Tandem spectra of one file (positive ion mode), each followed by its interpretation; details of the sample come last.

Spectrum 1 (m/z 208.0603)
100.075 ... 3.8,
108.043 ... 6.8 <C6H6NO+>,
116.050 ... 5.8 <C8H6N+ loss of C2H4O4>,
134.059 ... 4.0,
144.045 ... 77.1 <C9H6NO+ loss of CH2O2 + H2O>,
145.049 ... 4.9,
148.041 ... 12.5 <C8H6NO2+ loss of C2H4O2>,
162.055 ... 100.0 <C9H8NO2+ loss of CH2O2>,
163.058 ... 6.1
Assignment: Likely formula C10H9NO4 ([M+H]+, ion C10H10NO4+). Likely class: Indoles and derivatives. RT 0.8 min.
Structure candidates for C10H9NO4 [M+H]+, most likely first: 2-(7-hydroxy-2-oxo-1,3-dihydroindol-3-yl)acetic acid, O=C(O)CC1C(=O)Nc2c(O)cccc21 (0.14) | 2-(6-hydroxy-2-oxo-1,3-dihydroindol-3-yl)acetic acid, O=C(O)CC1C(=O)Nc2cc(O)ccc21 (0.05) | 2-(5-hydroxy-2-oxo-1,3-dihydroindol-3-yl)acetic acid, O=C(O)CC1C(=O)Nc2ccc(O)cc21 (in silico) (0.03) | other (0.78)

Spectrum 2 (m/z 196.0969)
83.049 ... 6.2 <C5H7O+>,
94.066 ... 12.9 <C6H8N+>,
96.045 ... 100.0 <C5H6NO+>,
107.048 ... 10.4 <C7H7O+ loss of C3H7NO2>,
126.053 ... 4.2,
133.076 ... 6.9,
135.043 ... 7.2,
148.073 ... 7.2,
150.054 ... 4.4 <C8H8NO2+ loss of C2H6O>,
152.068 ... 4.2,
168.090 ... 7.6,
176.069 ... 5.3,
194.082 ... 7.8,
196.096 ... 6.7 <precursor>
Assignment: Ion formula C10H14NO3+; adduct and structure open. RT 0.4 min.

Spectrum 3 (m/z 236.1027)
120.082 ... 6.1 <C8H10N+>,
121.069 ... 4.8,
137.107 ... 17.0 <C8H13N2+ loss of C3HNO3>,
149.058 ... 14.4,
150.067 ... 46.4 <C7H8N3O+ loss of C4H6O2>,
162.066 ... 17.1 <C8H8N3O+ loss of C3H6O2>,
176.046 ... 12.8 <C8H6N3O2+ loss of C3H8O>,
183.912 ... 5.3,
190.098 ... 13.7 <C10H12N3O+ loss of CH2O2>,
200.082 ... 19.8 <C11H10N3O+ loss of 2 H2O>,
201.084 ... 4.0,
218.093 ... 100.0 <C11H12N3O2+ loss of H2O>,
219.096 ... 4.2,
236.101 ... 18.1 <precursor>
Assignment: Likely formula C11H13N3O3 ([M+H]+, ion C11H14N3O3+). Likely class: Carboxylic acids and derivatives. RT 1.0 min.
Structure candidates for C11H13N3O3 [M+H]+, most likely first: O=C(O)CCCNc1nc2ccc(O)cc2[nH]1 (in silico) (0.18) | other (0.82)

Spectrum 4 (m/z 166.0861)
77.040 ... 3.8,
79.055 ... 5.1 <C6H7+ (piece *c1ccccc1)>,
84.961 ... 13.0,
91.055 ... 13.4 <C7H7+ benzyl/tropylium>,
93.070 ... 7.0 <C7H9+ (piece *Cc1ccccc1)>,
103.054 ... 70.8 <C8H7+ loss of CH5NO2>,
104.059 ... 4.4,
105.044 ... 4.8,
107.049 ... 4.7,
120.081 ... 100.0 <C8H10N+ phenylalanine immonium>,
121.083 ... 4.9,
122.059 ... 4.0
Assignment: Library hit: Phenylalanine; C9H11NO2; [M+H]+; NC(Cc1ccccc1)C(=O)O. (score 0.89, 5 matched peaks). RT 0.5 min.

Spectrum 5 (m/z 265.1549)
83.050 ... 3.2,
101.061 ... 4.3 <C5H9O2+>,
123.091 ... 17.5 <C7H11N2+>,
131.001 ... 4.5,
147.090 ... 3.2,
163.086 ... 4.9 <C9H11N2O+>,
165.102 ... 100.0 <C9H13N2O+>,
166.106 ... 8.2,
263.140 ... 3.1,
265.155 ... 70.1 <precursor>
Assignment: Ion C14H21N2O3+; neutral C14H20N2O3, RDBE 6; structure open. RT 1.0 min.

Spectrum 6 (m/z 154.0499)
78.036 ... 5.0,
80.050 ... 6.4 <C5H6N+ loss of C2H2O3>,
82.066 ... 5.0 <C5H8N+ loss of C2O3>,
92.050 ... 2.7 <C6H6N+ loss of CH2O3>,
95.013 ... 3.9 <C5H3O2+ loss of C2H5NO>,
96.046 ... 3.6,
108.044 ... 48.9 <C6H6NO+ loss of CH2O2>,
109.047 ... 2.7,
110.061 ... 29.6 <C6H8NO+ loss of CO2>,
113.965 ... 2.6,
122.023 ... 6.1 <C6H4NO2+ loss of CH4O>,
126.054 ... 6.3 <C6H8NO2+ loss of CO>,
136.038 ... 4.3 <C7H6NO2+ loss of H2O>,
154.050 ... 100.0 <precursor>
Assignment: Likely formula C7H7NO3 ([M+H]+, ion C7H8NO3+). RT 0.6 min.
Structure candidates for C7H7NO3 [M+H]+, most likely first: 1-Methyl-6-oxo-1,6-dihydropyridine-3-carboxylic acid, Cn1cc(C(=O)O)ccc1=O (0.18) | other (0.82)

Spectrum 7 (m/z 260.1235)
86.060 ... 12.5 <C4H8NO+>,
87.045 ... 20.0 <C4H7O2+>,
111.054 ... 10.0,
114.062 ... 7.8,
128.082 ... 10.5 <C5H10N3O+>,
137.073 ... 10.0,
146.093 ... 100.0 <C5H12N3O2+>,
182.089 ... 16.4,
198.111 ... 8.8,
200.103 ... 38.6 <C8H14N3O3+ loss of C2H4O2>,
242.113 ... 14.2 <C10H16N3O4+ loss of H2O>,
244.117 ... 16.1,
258.143 ... 8.8,
260.124 ... 97.9 <precursor>
Assignment: Ion formula C10H18N3O5+; adduct and structure open. RT 0.3 min.

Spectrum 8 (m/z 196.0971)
83.050 ... 8.2 <C5H7O+>,
94.064 ... 11.6 <C6H8N+>,
96.045 ... 100.0 <C5H6NO+>,
97.048 ... 6.2,
101.060 ... 6.1 <C5H9O2+ loss of C5H5NO>,
107.060 ... 6.3,
110.096 ... 8.1 <C7H12N+ loss of C3H2O3>,
126.056 ... 6.4 <C6H8NO2+ loss of C4H6O>,
133.076 ... 14.2,
134.059 ... 8.4 <C8H8NO+ loss of C2H6O2>,
147.067 ... 5.3,
148.077 ... 11.3 <C9H10NO+ loss of CH4O2>,
156.064 ... 7.3,
196.098 ... 17.1 <precursor>
Assignment: Ion formula C10H14NO3+; adduct and structure open. RT 0.4 min.
